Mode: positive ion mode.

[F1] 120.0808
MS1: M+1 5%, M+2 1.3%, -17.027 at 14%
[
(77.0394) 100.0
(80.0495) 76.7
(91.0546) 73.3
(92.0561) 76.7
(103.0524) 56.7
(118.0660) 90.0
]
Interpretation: The ion is C8H10N+. (p = 1.00). Elutes at 82 s. Collision energy 15.
Peak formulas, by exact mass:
  91.0546 = C7H7+ (loss of CH3N)
  80.0495 = C5H6N+ (loss of C3H4)
  77.0394 = C6H5+ (loss of C2H5N)

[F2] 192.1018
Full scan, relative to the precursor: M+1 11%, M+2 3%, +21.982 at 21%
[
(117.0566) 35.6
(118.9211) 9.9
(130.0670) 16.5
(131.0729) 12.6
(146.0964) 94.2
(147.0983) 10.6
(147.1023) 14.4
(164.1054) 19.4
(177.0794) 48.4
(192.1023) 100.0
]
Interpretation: The ion is C11H14NO2+. (p = 0.99). Elutes at 90 s. Collision energy 15.
Peak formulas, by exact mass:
  192.1023 = C11H14NO2+ precursor
  177.0794 = C10H11NO2+•
  146.0964 = C10H12N+ (loss of CH2O2)
  131.0729 = C9H9N+•
  117.0566 = C8H7N+•

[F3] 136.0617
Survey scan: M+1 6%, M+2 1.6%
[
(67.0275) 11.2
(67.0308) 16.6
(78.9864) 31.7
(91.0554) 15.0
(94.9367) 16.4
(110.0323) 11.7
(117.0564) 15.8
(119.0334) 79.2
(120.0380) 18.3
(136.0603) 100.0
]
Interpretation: No confident match or formula. Elutes at 109 s. Collision energy 15.

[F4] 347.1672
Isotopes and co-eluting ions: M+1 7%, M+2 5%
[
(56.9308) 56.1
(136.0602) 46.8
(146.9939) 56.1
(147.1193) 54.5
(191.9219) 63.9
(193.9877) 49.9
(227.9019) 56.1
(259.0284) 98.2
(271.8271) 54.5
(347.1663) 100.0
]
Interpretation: Not annotated. Elutes at 192 s. Collision energy 15.

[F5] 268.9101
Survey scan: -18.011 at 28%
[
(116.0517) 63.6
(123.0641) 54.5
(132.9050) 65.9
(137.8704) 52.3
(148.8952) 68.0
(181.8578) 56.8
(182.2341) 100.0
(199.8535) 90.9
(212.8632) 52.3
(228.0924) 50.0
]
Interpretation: Unknown. Elutes at 254 s. Collision energy 15.

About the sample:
MS platform: Waters SYNAPT G2-S
